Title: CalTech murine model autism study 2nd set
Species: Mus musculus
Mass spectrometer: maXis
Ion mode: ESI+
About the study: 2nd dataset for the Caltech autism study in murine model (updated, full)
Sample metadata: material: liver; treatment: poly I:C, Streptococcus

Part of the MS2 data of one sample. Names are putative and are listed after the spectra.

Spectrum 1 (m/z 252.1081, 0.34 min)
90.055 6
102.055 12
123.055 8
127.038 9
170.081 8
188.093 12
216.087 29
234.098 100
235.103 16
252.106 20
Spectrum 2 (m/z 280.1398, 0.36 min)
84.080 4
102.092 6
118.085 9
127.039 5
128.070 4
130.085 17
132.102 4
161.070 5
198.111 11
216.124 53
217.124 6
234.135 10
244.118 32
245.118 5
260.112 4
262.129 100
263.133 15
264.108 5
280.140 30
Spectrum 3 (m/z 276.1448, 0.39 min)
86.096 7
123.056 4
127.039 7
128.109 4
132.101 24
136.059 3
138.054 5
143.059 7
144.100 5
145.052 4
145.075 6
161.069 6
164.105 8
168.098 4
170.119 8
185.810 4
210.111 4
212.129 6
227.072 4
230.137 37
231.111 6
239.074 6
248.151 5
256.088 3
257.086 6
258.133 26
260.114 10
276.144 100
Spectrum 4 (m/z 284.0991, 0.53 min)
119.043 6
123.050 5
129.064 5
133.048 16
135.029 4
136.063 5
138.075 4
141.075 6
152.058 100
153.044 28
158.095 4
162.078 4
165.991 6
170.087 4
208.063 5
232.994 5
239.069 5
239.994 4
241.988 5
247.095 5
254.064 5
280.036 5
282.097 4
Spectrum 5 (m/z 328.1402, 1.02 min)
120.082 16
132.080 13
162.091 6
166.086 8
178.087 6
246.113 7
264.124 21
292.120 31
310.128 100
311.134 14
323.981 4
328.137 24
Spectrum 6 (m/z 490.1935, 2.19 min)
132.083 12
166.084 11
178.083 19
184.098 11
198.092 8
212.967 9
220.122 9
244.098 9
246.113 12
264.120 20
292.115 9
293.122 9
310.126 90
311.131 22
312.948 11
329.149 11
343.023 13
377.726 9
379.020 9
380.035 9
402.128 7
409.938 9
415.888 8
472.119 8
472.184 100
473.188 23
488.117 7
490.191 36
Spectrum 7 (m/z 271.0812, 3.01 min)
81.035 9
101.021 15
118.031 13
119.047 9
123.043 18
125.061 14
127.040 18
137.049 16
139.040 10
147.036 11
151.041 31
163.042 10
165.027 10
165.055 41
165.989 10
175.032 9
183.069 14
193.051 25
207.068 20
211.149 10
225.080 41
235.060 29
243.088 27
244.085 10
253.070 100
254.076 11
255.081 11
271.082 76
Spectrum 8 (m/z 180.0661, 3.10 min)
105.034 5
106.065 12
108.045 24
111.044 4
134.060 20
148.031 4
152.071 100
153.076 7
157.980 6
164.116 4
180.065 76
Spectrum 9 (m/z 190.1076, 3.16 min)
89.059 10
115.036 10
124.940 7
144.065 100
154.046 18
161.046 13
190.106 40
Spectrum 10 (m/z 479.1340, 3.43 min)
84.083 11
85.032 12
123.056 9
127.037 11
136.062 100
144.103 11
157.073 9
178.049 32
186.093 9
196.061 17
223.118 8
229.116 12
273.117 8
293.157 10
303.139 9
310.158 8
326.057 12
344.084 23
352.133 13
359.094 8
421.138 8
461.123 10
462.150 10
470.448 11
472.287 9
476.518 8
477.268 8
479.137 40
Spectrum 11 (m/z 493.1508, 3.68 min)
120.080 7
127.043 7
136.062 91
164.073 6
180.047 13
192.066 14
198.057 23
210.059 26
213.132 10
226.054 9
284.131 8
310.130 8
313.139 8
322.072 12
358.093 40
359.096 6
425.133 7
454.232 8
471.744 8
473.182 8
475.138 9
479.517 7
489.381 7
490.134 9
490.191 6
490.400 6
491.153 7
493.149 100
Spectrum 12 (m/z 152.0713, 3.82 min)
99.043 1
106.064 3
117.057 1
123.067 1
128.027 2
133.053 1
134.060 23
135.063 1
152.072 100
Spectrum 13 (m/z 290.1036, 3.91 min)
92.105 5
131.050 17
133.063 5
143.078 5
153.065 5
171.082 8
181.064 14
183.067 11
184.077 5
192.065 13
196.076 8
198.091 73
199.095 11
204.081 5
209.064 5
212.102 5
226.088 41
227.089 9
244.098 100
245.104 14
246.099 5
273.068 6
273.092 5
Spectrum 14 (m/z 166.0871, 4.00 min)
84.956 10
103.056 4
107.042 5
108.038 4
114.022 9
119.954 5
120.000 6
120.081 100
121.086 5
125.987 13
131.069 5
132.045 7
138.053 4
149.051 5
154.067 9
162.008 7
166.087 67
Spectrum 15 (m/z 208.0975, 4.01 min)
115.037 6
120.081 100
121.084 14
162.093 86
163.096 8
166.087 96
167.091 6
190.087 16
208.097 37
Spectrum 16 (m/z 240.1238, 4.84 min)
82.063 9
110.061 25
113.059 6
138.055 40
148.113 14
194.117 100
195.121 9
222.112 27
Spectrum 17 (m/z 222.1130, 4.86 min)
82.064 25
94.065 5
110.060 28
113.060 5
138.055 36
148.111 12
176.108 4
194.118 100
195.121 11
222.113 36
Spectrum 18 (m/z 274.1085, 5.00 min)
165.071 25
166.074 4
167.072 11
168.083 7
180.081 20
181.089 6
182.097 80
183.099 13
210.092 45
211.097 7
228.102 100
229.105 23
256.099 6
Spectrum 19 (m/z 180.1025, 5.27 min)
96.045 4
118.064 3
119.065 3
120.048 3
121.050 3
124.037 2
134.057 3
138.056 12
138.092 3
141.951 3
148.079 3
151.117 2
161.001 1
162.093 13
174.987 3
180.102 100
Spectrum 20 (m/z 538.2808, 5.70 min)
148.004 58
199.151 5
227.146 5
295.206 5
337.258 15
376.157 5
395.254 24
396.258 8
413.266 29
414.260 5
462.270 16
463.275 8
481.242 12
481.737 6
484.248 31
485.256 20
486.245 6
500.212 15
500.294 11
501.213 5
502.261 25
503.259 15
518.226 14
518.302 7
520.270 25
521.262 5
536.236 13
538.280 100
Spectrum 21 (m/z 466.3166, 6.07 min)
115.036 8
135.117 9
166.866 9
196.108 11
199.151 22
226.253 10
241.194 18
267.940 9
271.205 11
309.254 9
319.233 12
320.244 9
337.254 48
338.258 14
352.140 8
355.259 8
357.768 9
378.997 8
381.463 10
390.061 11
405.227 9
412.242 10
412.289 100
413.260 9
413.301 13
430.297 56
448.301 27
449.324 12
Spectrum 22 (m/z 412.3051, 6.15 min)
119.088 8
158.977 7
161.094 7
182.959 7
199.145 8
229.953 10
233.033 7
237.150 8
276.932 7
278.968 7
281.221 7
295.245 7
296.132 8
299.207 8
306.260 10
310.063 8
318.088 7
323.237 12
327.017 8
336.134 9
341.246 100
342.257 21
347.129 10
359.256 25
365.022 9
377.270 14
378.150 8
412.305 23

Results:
1 (252.1081): C9H18NO7+; most likely C9H17NO7 as [M+H]+. No structure assigned. Likely class: Carboxylic acids and derivatives. Estimated probability 0.96.
Ranked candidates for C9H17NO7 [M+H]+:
- N-(1-Deoxy-1-fructosyl)alanine, CC(NCC1(O)OC(CO)C(O)C1O)C(=O)O: 0.21
- N-(1-deoxy-fructopyranos-1-yl)-alanine betaine, CC(NCC1(O)OCC(O)C(O)C1O)C(=O)O: 0.16
- CC(NC(C=O)C(O)C(O)C(O)CO)C(=O)O: 0.14
- CC(NCC(=O)C(O)C(O)C(O)CO)C(=O)O: 0.04
- none of these: 0.45
Annotated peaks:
- 252.106 C9H18NO7+ precursor
- 234.098 C9H16NO6+ (loss of H2O)
- 216.087 C9H14NO5+ (loss of 2 H2O)
- 188.093 C8H14NO4+ (loss of CH2O2 + H2O)
- 170.081 C8H12NO3+ (loss of CH6O4)
- 127.038 C6H7O3+ (loss of C3H11NO4)
- 102.055 C4H8NO2+ (loss of C5H10O5)
- 90.055 C3H8NO2+ (loss of C6H10O5)
2 (280.1398): C11H22NO7+; most likely C11H21NO7 as [M+H]+. No structure assigned. Likely class: Carboxylic acids and derivatives.
Ranked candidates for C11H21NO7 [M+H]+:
- N-(1-Deoxy-1-fructosyl)valine, CC(C)C(NCC1(O)OC(CO)C(O)C1O)C(=O)O: 0.15
- CC(C)C(NCC(=O)C(O)C(O)C(O)CO)C(=O)O: 0.08
- N-(1-deoxy-fructopyranos-1-yl)-valine betaine, CC(C)C(NCC1(O)OCC(O)C(O)C1O)C(=O)O: 0.07
- none of these: 0.70
Annotated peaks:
- 280.140 C11H22NO7+ precursor
- 264.108 C10H18NO7+ (loss of CH4)
- 262.129 C11H20NO6+ (loss of H2O)
- 244.118 C11H18NO5+ (loss of 2 H2O)
- 234.135 C10H20NO5+ (loss of CH2O2)
- 216.124 C10H18NO4+ (loss of CH2O2 + H2O)
- 132.102 C6H14NO2+ (loss of C5H8O5)
- 130.085 C6H12NO2+ (loss of C5H10O5)
- 128.070 C6H10NO2+ (loss of C5H12O5)
- 127.039 C6H7O3+ (loss of C5H15NO4)
- 102.092 C5H12NO+ (loss of C6H10O6)
- 84.080 C5H10N+ (loss of C6H12O7)
3 (276.1448): The ion is C12H22NO6+. Likely class: Carboxylic acids and derivatives. Estimated probability 0.93.
Annotated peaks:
- 276.144 C12H22NO6+ precursor
- 260.114 C11H18NO6+ (loss of CH4)
- 258.133 C12H20NO5+ (loss of H2O)
- 248.151 C11H22NO5+ (loss of CO)
- 230.137 C11H20NO4+ (loss of CH2O2)
- 212.129 C11H18NO3+ (loss of CH2O2 + H2O)
- 210.111 C11H16NO3+ (loss of CH6O3)
- 170.119 C9H16NO2+ (loss of C3H6O4)
- 145.052 C9H7NO+•
- 138.054 C7H8NO2+ (loss of C5H14O4)
- 127.039 C6H7O3+ (loss of C6H15NO3)
- 86.096 C5H12N+ (loss of C7H10O6)
4 (284.0991): C10H14N5O5+; most likely C10H13N5O5 as [M+H]+. No structure assigned. Likely class: Purine nucleosides.
Ranked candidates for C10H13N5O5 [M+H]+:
- Guanosine, Nc1nc2c(ncn2C2OC(CO)C(O)C2O)c(=O)[nH]1: 0.26
- Crotonoside, Nc1nc(O)nc2c1ncn2C1OC(CO)C(O)C1O: 0.04
- none of these: 0.70
Annotated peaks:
- 136.063 C5H6N5+ (loss of C5H8O5)
- 135.029 C4H7O5+ (loss of C6H7N5)
5 (328.1402): C15H22NO7+; most likely C15H21NO7 as [M+H]+. No structure assigned. Estimated probability 0.96.
Annotated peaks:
- 328.137 C15H22NO7+ precursor
- 310.128 C15H20NO6+ (loss of H2O)
- 292.120 C15H18NO5+ (loss of 2 H2O)
- 264.124 C14H18NO4+ (loss of CH2O2 + H2O)
- 246.113 C14H16NO3+ (loss of CH6O4)
- 178.087 C10H12NO2+ (loss of C5H10O5)
- 166.086 C9H12NO2+ (loss of C6H10O5)
- 162.091 C10H12NO+ (loss of C5H10O6)
- 120.082 C8H10N+
6 (490.1935): C21H32NO12+; most likely C21H31NO12 as [M+H]+. No structure assigned. Estimated probability 0.92.
Ranked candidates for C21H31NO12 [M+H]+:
- O=C(O)C(Cc1ccccc1)NCC1(O)OCC(O)C(OC2OC(CO)C(O)C(O)C2O)C1O: 0.30
- O=C(O)C(Cc1ccccc1)NCC1(O)OC(CO)C(OC2OC(CO)C(O)C(O)C2O)C1O (in silico): 0.05
- none of these: 0.65
Annotated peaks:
- 490.191 C21H32NO12+ precursor
- 472.184 C21H30NO11+ (loss of H2O)
- 329.149 C15H23NO7+•
- 293.122 C12H21O8+ (loss of C9H11NO4)
- 246.113 C14H16NO3+
- 244.098 C14H14NO3+
- 198.092 C13H12NO+
- 184.098 C9H14NO3+
7 (271.0812): The ion is C12H15O7+.
Annotated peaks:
- 271.082 C12H15O7+ precursor
- 253.070 C12H13O6+ (loss of H2O)
- 243.088 C11H15O6+ (loss of CO)
- 235.060 C12H11O5+ (loss of 2 H2O)
- 193.051 C10H9O4+ (loss of C2H6O3)
- 165.055 C9H9O3+ (loss of C3H6O4)
- 139.040 C7H7O3+ (loss of C5H8O4)
- 127.040 C6H7O3+ (loss of C6H8O4)
- 125.061 C7H9O2+ (loss of C5H6O5)
8 (180.0661): The ion is C9H10NO3+.
Annotated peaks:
- 180.065 C9H10NO3+ precursor
- 152.071 C8H10NO2+ (loss of CO)
- 134.060 C8H8NO+ (loss of CH2O2)
- 111.044 C6H7O2+ (loss of C3H3NO)
- 108.045 C6H6NO+ (loss of C3H4O2)
- 106.065 C7H8N+ (loss of C2H2O3)
- 105.034 C7H5O+ (loss of C2H5NO2)
9 (190.1076): The ion is C8H16NO4+. Estimated probability 0.93.
Annotated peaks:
- 190.106 C8H16NO4+ precursor
- 144.065 C6H10NO3+ (loss of C2H6O)
- 89.059 C4H9O2+ (loss of C4H7NO2)
10 (479.1340): Ion C17H17F2N10O5+; neutral C17H16F2N10O5, RDBE 14; structure open.
Annotated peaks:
- 479.137 C17H17F2N10O5+ precursor
- 461.123 C17H15F2N10O4+ (loss of H2O)
- 352.133 C14H16F2N7O2+ (loss of C3HN3O3)
- 144.103 C7H14NO2+
11 (493.1508): C18H19F2N10O5+ fits the precursor and fragments; [M+H]+ of C18H18F2N10O5. Structure not assigned.
Annotated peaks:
- 493.149 C18H19F2N10O5+ precursor
- 475.138 C18H17F2N10O4+ (loss of H2O)
- 425.133 C18H17N8O5+ (loss of H2F2N2)
- 120.080 C8H10N+
12 (152.0713): C8H10NO2+; most likely C8H9NO2 as [M+H]+. No structure assigned.
Annotated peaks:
- 152.072 C8H10NO2+ precursor
- 134.060 C8H8NO+ (loss of H2O)
- 106.064 C7H8N+ (loss of CH2O2)
- 99.043 C5H7O2+ (loss of C3H3N)
13 (290.1036): C15H16NO5+; most likely C15H15NO5 as [M+H]+. No structure assigned.
Annotated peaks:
- 244.098 C14H14NO3+ (loss of CH2O2)
- 226.088 C14H12NO2+ (loss of CH2O2 + H2O)
- 198.091 C13H12NO+ (loss of C2H4O4)
- 196.076 C13H10NO+ (loss of C2H6O4)
- 192.065 C10H10NO3+ (loss of C5H6O2)
- 184.077 C12H10NO+ (loss of C3H6O4)
- 183.067 C9H11O4+ (loss of C6H5NO)
- 181.064 C13H9O+ (loss of C2H7NO4)
- 171.082 C12H11O+ (loss of C3H5NO4)
- 131.050 C9H7O+ (loss of C6H9NO4)
14 (166.0871): The ion is C9H12NO2+. Possibly formed in the source.
Annotated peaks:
- 166.087 C9H12NO2+ precursor
- 132.045 C8H6NO+ (loss of CH6O)
- 120.081 C8H10N+ (loss of CH2O2)
15 (208.0975): [M+H]+ of N-acetylphenylalanine (C11H13NO3); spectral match. CC(=O)NC(Cc1ccccc1)C(=O)O.
Annotated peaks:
- 208.097 C11H14NO3+ precursor
- 190.087 C11H12NO2+ (loss of H2O)
- 166.087 C9H12NO2+ (loss of C2H2O)
- 162.093 C10H12NO+ (loss of CH2O2)
- 120.081 C8H10N+ phenylalanine immonium
16 (240.1238): C12H18NO4+; most likely C12H17NO4 as [M+H]+. No structure assigned.
Annotated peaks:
- 222.112 C12H16NO3+ (loss of H2O)
- 194.117 C11H16NO2+ (loss of CH2O2)
- 148.113 C10H14N+ (loss of C2H4O4)
- 138.055 C7H8NO2+ (loss of C5H10O2)
- 113.059 C6H9O2+ (loss of C6H9NO2)
- 110.061 C6H8NO+ (loss of C6H10O3)
17 (222.1130): The ion is C12H16NO3+.
Annotated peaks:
- 222.113 C12H16NO3+ precursor
- 194.118 C11H16NO2+ (loss of CO)
- 176.108 C11H14NO+ (loss of CH2O2)
- 148.111 C10H14N+ (loss of C2H2O3)
- 138.055 C7H8NO2+ (loss of C5H8O)
- 113.060 C6H9O2+ (loss of C6H7NO)
- 110.060 C6H8NO+ (loss of C6H8O2)
- 94.065 C6H8N+ (loss of C6H8O3)
- 82.064 C5H8N+ (loss of C7H8O3)
18 (274.1085): C15H16NO4+; most likely C15H15NO4 as [M+H]+. No structure assigned. Estimated probability 0.94.
Annotated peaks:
- 256.099 C15H14NO3+ (loss of H2O)
- 228.102 C14H14NO2+ (loss of CH2O2)
- 210.092 C14H12NO+ (loss of CH2O2 + H2O)
- 182.097 C13H12N+ (loss of C2H4O4)
- 180.081 C13H10N+ (loss of C2H6O4)
- 167.072 C12H9N+•
- 165.071 C13H9+ (loss of C2H7NO4)
19 (180.1025): C10H14NO2+; most likely C10H13NO2 as [M+H]+. No structure assigned.
Annotated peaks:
- 180.102 C10H14NO2+ precursor
- 162.093 C10H12NO+ (loss of H2O)
- 138.092 C8H12NO+ (loss of C2H2O)
- 138.056 C7H8NO2+ (loss of C3H6)
- 118.064 C8H8N+ (loss of C2H6O2)
- 96.045 C5H6NO+ (loss of C5H8O)
20 (538.2808): Level 3: C26H45NO7S | [M+Na]+ | Taurocholic acid or isomer | CC(CCC(=O)NCCS(=O)(=O)O)C1CCC2C3C(O)CC4CC(O)CCC4(C)C3CC(O)C12C Could also be taurohyocholic acid (CC(CCC(=O)NCCS(=O)(=O)O)C1CCC2C3C(O)C(O)C4CC(O)CCC4(C)C3CCC12C). Compound class: Lipids and lipid-like molecules > Steroids and steroid derivatives.
Annotated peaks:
- 538.280 C26H45NNaO7S+ precursor
- 520.270 C26H43NNaO6S+ (loss of H2O)
- 462.270 C26H40NO4S+ (loss of H5NaO3)
- 413.266 C24H38NaO4+ (loss of C2H7NO3S)
- 199.151 C12H23S+
- 148.004 C2H7NNaO3S+
21 (466.3166): The ion is C26H44NO6+. Likely class: Steroids and steroid derivatives. Estimated probability 0.99.
Annotated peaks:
- 430.297 C26H40NO4+ (loss of 2 H2O)
- 412.289 C26H38NO3+ (loss of 3 H2O)
- 337.254 C24H33O+ (loss of C2H11NO5)
- 320.244 C16H34NO5+ (loss of C10H10O)
- 271.205 C19H27O+ (loss of C7H17NO5)
- 241.194 C18H25+
- 226.253 C15H32N+
- 196.108 C11H16O3+•
- 135.117 C10H15+
22 (412.3051): The ion is C23H42NO5+. Estimated probability 0.96.
Ranked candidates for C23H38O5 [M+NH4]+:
- Norcholic acid, CC(CC(=O)O)C1CCC2C3C(O)CC4CC(O)CCC4(C)C3CC(O)C12C: 0.32
- CC(CCC(=O)O)C1CCC2C1C(O)CC1C2C(O)CC2CC(O)CCC21C: 0.04
- none of these: 0.64
Annotated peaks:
- 412.305 C23H42NO5+ precursor
- 377.270 C23H37O4+ (loss of H2O + NH3)
- 342.257 C23H34O2+•
- 341.246 C23H33O2+ (loss of H9NO3)
- 323.237 C23H31O+ (loss of H11NO4)
- 237.150 C14H21O3+ (loss of C9H21NO2)
